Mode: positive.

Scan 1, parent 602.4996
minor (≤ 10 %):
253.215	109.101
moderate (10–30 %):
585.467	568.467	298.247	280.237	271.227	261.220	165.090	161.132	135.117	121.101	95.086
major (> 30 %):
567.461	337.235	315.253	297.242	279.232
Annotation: Ion C34H68NO7+, likely [M+NH4]+ of C34H64O7; structure open. Estimated probability 0.95. It comes off at 8.5 min.
Assigned peaks: m/z 567.461 C34H63O6+ (H2O + NH3 lost); m/z 315.253 C18H35O4+; m/z 297.242 C18H33O3+; m/z 279.232 C18H31O2+; m/z 271.227 C16H31O3+; m/z 261.220 C18H29O+; m/z 253.215 C16H29O2+; m/z 165.090 C10H13O2+; m/z 161.132 C12H17+; m/z 135.117 C10H15+; m/z 121.101 C9H13+; m/z 109.101 C8H13+

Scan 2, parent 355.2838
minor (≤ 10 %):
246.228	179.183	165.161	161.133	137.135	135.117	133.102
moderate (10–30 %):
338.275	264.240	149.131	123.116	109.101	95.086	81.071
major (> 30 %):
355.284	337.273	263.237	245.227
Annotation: C21H38O4, seen as [M+H]+: MG 18:2. Double-bond position and branching are not determined. Class: monoacylglycerol. It comes off at 8.7 min.
Assigned peaks: m/z 355.284 precursor; m/z 337.273 C21H37O3+ (H2O lost); m/z 263.237 C18H31O+ (C3H8O3 lost); m/z 161.133 C12H17+; m/z 149.131 C11H17+; m/z 135.117 C10H15+; m/z 133.102 C10H13+; m/z 123.116 C9H15+; m/z 109.101 C8H13+; m/z 95.086 C7H11+; m/z 81.071 C6H9+

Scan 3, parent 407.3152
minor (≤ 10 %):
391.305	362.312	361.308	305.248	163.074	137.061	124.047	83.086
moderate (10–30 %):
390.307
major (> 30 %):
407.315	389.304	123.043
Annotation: Ion C25H43O4+, likely [M+H]+ of C25H42O4; structure open. Estimated probability 0.98. It comes off at 9.0 min.
Assigned peaks: m/z 389.304 C25H41O3+ (H2O lost); m/z 361.308 C24H41O2+ (CH2O2 lost); m/z 123.043 C7H7O2+
Candidates for C25H42O4 [M+H]+, with the chance of each: O=C(O)CCCCCCCCCCCCCCCCCCc1cc(O)cc(O)c1 (in silico): 0.10; something else: 0.90

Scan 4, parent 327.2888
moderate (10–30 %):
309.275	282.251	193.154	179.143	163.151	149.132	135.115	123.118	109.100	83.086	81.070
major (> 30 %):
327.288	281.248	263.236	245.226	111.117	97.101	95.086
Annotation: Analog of FA 18:2 ethyl ester; mass difference +18.0106, +H2O. 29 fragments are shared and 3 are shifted. That gives C20H39O3+. The link is tentative. It comes off at 9.4 min.
Assigned peaks: m/z 327.288 precursor; m/z 281.248 C18H33O2+ (C2H6O lost); m/z 263.236 C18H31O+ (C2H8O2 lost); m/z 245.226 C18H29+ (C2H10O3 lost); m/z 179.143 C12H19O+; m/z 149.132 C11H17+; m/z 123.118 C9H15+; m/z 111.117 C8H15+; m/z 109.100 C8H13+; m/z 97.101 C7H13+; m/z 95.086 C7H11+; m/z 83.086 C6H11+; m/z 81.070 C6H9+

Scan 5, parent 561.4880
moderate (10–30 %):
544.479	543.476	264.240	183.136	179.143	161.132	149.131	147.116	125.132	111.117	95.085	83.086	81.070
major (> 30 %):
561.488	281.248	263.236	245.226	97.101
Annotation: Ion formula C36H65O4+; adduct and structure open. Estimated probability 1.00. It comes off at 9.6 min.
Assigned peaks: m/z 561.488 precursor; m/z 543.476 C36H63O3+ (H2O lost); m/z 281.248 C18H33O2+; m/z 263.236 C18H31O+; m/z 245.226 C18H29+; m/z 179.143 C12H19O+; m/z 161.132 C12H17+; m/z 149.131 C11H17+; m/z 147.116 C11H15+; m/z 125.132 C9H17+; m/z 111.117 C8H15+; m/z 97.101 C7H13+; m/z 95.085 C7H11+; m/z 83.086 C6H11+; m/z 81.070 C6H9+

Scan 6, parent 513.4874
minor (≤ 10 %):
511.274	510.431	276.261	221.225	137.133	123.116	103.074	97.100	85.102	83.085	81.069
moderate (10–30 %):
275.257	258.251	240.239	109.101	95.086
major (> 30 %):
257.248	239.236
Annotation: Ion formula C32H65O4+; adduct and structure open. Estimated probability 1.00. It comes off at 10.1 min.
Assigned peaks: m/z 275.257 C16H35O3+; m/z 257.248 C16H33O2+; m/z 239.236 C16H31O+; m/z 137.133 C10H17+; m/z 123.116 C9H15+; m/z 109.101 C8H13+; m/z 97.100 C7H13+; m/z 95.086 C7H11+; m/z 85.102 C6H13+; m/z 83.085 C6H11+; m/z 81.069 C6H9+

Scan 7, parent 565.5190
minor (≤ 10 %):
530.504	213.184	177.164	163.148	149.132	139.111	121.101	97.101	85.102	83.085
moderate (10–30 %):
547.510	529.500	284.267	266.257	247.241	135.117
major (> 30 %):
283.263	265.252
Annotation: Ion formula C36H69O4+; adduct and structure open. Class: Fatty Acyls. Estimated probability 1.00. It comes off at 10.3 min.
Assigned peaks: m/z 547.510 C36H67O3+ (H2O lost); m/z 283.263 C18H35O2+; m/z 265.252 C18H33O+; m/z 247.241 C18H31+; m/z 213.184 C13H25O2+; m/z 177.164 C13H21+; m/z 163.148 C12H19+; m/z 149.132 C11H17+; m/z 139.111 C9H15O+; m/z 135.117 C10H15+; m/z 121.101 C9H13+; m/z 97.101 C7H13+; m/z 85.102 C6H13+; m/z 83.085 C6H11+

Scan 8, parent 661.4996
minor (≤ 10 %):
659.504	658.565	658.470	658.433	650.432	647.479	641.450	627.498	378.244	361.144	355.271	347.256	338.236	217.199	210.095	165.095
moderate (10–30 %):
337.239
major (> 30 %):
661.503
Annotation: No annotation. It comes off at 10.4 min.

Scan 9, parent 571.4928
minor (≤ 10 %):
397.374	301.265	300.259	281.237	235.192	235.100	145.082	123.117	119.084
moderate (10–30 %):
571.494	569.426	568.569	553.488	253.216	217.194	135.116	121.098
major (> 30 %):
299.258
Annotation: Ion formula C34H67O6+; adduct and structure open. Class: Fatty Acyls. Estimated probability 0.95. It comes off at 11.2 min.
Assigned peaks: m/z 571.494 precursor; m/z 299.258 C18H35O3+; m/z 253.216 C16H29O2+; m/z 217.194 C16H25+; m/z 135.116 C10H15+; m/z 123.117 C9H15+

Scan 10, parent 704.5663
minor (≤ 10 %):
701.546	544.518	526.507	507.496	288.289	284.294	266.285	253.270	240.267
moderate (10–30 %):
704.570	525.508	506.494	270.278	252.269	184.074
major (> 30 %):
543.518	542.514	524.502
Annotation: Ion C39H78NO9+, likely [M+H]+ of C39H77NO9; structure open. Class: Sphingolipids. Estimated probability 0.93. It comes off at 11.4 min.
Assigned peaks: m/z 704.570 precursor; m/z 542.514 C33H68NO4+; m/z 524.502 C33H66NO3+; m/z 506.494 C33H64NO2+; m/z 270.278 C17H36NO+; m/z 252.269 C17H34N+; m/z 240.267 C16H34N+

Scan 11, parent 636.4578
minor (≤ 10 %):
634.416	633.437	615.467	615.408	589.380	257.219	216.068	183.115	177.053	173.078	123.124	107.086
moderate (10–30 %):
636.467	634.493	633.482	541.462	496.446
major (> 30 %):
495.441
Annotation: Lipid: PE 28:0 (C33H66NO8P, [M+H]+). It comes off at 11.7 min.
Assigned peaks: m/z 495.441 C31H59O4+; m/z 183.115 C7H20O3P+; m/z 107.086 C8H11+

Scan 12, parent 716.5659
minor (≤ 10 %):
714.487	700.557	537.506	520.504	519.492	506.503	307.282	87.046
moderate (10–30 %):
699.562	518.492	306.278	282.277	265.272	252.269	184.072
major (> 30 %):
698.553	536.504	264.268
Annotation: Ion C40H78NO9+, likely [M+H]+ of C40H77NO9; structure open. Class: Sphingolipids. Estimated probability 0.96. It comes off at 12.1 min.
Assigned peaks: m/z 698.553 C40H76NO8+ (H2O lost); m/z 536.504 C34H66NO3+; m/z 519.492 C38H63+; m/z 518.492 C34H64NO2+; m/z 306.278 C20H36NO+; m/z 264.268 C18H34N+; m/z 252.269 C17H34N+; m/z 184.072 C9H12O4+•

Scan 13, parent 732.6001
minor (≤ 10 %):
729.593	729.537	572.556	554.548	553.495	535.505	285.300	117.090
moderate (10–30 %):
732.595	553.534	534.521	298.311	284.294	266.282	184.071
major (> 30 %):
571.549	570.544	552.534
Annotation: Ion C41H82NO9+, likely [M+H]+ of C41H81NO9; structure open. Class: Sphingolipids. Estimated probability 0.96. It comes off at 12.2 min.
Assigned peaks: m/z 732.595 precursor; m/z 570.544 C35H72NO4+; m/z 554.548 C35H72NO3+; m/z 553.534 C39H69O+; m/z 553.495 C38H65O2+; m/z 552.534 C35H70NO3+; m/z 298.311 C19H40NO+; m/z 284.294 C18H38NO+; m/z 117.090 C6H13O2+

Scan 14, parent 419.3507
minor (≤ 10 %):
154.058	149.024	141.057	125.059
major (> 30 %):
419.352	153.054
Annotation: Ion C27H47O3+, likely [M+H]+ of C27H46O3; structure open. Estimated probability 0.91. It comes off at 12.3 min.
Assigned peaks: m/z 419.352 precursor; m/z 153.054 C8H9O3+; m/z 125.059 C7H9O2+
Candidates for C27H46O3 [M+H]+, with the chance of each: CCCCCCCCCCCCCCCCCCCCC1=CC(=O)C=C(OC)C1=O (in silico): 0.08; COc1c(O)cc(O)cc1CCC(C)CCCC(C)CCCC(C)CCC=C(C)C: 0.04; something else: 0.88

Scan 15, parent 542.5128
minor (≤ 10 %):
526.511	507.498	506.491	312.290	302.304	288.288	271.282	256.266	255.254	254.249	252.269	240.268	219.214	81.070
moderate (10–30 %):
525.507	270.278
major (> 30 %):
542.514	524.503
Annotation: Ion C33H68NO4+, likely [M+H]+ of C33H67NO4; structure open. Class: Sphingolipids. Estimated probability 0.96. It comes off at 12.5 min.
Assigned peaks: m/z 542.514 precursor; m/z 524.503 C33H66NO3+ (H2O lost); m/z 506.491 C33H64NO2+ (2 H2O lost); m/z 312.290 C19H38NO2+; m/z 302.304 C18H40NO2+; m/z 288.288 C17H38NO2+; m/z 270.278 C17H36NO+; m/z 252.269 C17H34N+; m/z 240.268 C16H34N+; m/z 81.070 C6H9+

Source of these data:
Sample origin: Mus musculus
MS platform: maXis
Study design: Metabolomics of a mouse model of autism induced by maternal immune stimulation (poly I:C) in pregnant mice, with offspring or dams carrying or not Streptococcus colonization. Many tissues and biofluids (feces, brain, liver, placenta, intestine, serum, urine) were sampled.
Material: feces
Treatment: poly I:C, Streptococcus
Study: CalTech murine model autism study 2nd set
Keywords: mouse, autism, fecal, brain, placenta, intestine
